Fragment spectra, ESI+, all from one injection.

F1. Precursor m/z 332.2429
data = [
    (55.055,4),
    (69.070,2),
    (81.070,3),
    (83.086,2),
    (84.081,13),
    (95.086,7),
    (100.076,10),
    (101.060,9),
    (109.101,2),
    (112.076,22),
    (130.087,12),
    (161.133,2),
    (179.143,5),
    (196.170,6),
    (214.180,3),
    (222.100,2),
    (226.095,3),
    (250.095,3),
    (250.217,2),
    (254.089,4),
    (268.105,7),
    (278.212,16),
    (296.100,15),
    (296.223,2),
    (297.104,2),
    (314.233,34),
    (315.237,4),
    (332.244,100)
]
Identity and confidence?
Ion C17H34NO5+, likely [M+H]+ of C17H33NO5; structure open. Class: Fatty Acyls. Retention 202 s.
Ranked candidates for C17H33NO5 [M+H]+: O=C(O)CCCCCCCCCC(O)CNCCCCC(=O)O (in silico), p=0.11 | other, p=0.89

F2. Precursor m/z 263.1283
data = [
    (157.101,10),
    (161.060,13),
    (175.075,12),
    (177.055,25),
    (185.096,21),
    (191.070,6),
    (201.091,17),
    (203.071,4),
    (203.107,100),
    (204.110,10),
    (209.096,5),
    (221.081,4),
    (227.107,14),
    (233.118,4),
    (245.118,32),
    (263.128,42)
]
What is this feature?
Ion formula C15H19O4+; adduct and structure open. Retention 204 s.

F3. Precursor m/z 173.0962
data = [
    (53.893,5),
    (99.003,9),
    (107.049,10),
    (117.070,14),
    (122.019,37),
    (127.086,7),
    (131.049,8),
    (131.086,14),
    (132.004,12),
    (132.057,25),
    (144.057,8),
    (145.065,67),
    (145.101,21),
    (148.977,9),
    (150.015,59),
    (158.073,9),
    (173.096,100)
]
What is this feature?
Ion formula C12H13O+; adduct and structure open. Retention 213 s.

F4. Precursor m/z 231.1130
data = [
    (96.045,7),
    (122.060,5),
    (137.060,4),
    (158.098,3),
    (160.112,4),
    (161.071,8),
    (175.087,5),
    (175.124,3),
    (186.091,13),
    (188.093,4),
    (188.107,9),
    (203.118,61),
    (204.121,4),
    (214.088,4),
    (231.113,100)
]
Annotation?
Ion formula C13H15N2O2+; adduct and structure open. Retention 220 s.

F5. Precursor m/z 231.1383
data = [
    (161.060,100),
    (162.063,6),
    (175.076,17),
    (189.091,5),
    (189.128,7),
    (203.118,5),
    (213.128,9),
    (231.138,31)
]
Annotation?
Ion formula C15H19O2+; adduct and structure open. Retention 222 s.

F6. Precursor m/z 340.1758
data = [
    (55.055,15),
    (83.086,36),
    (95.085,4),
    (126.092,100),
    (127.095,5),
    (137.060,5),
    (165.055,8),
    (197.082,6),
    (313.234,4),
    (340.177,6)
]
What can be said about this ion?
Best ion formula, uncertain: C17H26NO6+. Retention 224 s.

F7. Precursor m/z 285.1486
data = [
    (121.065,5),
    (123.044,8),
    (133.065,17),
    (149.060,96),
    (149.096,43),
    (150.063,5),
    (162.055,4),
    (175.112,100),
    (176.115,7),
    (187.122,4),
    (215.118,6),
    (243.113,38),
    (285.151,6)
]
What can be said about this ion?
Main product ions: 175.112 C12H15O+, 149.096 C10H13O+, 149.060 C9H9O2+, 133.065 C9H9O+. Ion formula C18H21O3+; adduct and structure open. Retention 228 s.

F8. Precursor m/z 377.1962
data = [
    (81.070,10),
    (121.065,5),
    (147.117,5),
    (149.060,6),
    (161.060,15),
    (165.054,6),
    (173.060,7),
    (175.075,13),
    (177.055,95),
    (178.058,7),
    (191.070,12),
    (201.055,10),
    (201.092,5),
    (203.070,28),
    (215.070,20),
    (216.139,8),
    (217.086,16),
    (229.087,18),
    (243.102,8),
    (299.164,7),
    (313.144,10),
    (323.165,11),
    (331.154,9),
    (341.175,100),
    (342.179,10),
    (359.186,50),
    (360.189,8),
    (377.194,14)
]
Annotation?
Fragments: 359.186 C21H27O5+, 341.175 C21H25O4+, 229.087 C14H13O3+, 215.070 C13H11O3+, 203.070 C12H11O3+, 177.055 C10H9O3+. Ion C21H29O6+, likely [M+H]+ of C21H28O6; structure open. Retention 233 s.

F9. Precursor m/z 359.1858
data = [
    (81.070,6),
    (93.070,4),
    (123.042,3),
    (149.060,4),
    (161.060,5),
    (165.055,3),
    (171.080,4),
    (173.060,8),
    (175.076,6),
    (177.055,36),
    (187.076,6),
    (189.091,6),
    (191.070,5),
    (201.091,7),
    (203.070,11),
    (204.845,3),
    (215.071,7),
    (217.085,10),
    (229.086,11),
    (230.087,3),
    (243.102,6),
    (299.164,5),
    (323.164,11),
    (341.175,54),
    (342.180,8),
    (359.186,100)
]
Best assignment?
Assigned ions: 341.175 C21H25O4+, 323.164 C21H23O3+, 177.055 C10H9O3+. Ion formula C21H27O5+; adduct and structure open. Co-elutes with F8, which gives this ion as a fragment: possibly formed in the source. Retention 234 s.

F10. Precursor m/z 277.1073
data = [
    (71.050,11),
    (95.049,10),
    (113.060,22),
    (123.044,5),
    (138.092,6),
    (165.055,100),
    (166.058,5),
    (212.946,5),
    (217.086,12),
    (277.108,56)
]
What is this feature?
Ion C15H17O5+, likely [M+H]+ of C15H16O5; structure open. Retention 237 s.

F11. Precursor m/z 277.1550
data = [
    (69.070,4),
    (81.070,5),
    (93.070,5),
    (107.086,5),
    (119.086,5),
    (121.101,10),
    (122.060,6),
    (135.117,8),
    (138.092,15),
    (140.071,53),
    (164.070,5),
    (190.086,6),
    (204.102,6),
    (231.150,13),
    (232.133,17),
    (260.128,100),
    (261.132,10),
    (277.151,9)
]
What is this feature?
Main product ions: 260.128 C15H18NO3+, 140.071 C7H10NO2+. Ion formula C15H21N2O3+; adduct and structure open. Retention 257 s.

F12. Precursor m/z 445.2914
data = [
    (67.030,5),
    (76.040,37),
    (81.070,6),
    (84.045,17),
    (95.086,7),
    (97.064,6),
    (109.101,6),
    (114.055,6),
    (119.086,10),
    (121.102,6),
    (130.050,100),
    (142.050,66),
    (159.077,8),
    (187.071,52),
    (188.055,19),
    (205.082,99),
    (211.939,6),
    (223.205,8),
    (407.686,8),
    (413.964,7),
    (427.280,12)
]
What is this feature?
Assigned ions: 205.082 C7H13N2O5+, 188.055 C7H10NO5+, 187.071 C7H11N2O4+, 142.050 C6H8NO3+, 130.050 C5H8NO3+, 76.040 C2H6NO2+. Ion C22H41N2O7+, likely [M+H]+ of C22H40N2O7; structure open. Retention 268 s.

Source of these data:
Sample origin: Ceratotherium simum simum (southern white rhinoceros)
Acquired on: Q Exactive
Material: feces
Method: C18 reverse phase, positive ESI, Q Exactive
Sex: female
Health: healthy
Extract: methanol-water (1:1)
Data set: SD Zoo - Rhino fecal samples 2019
Accession: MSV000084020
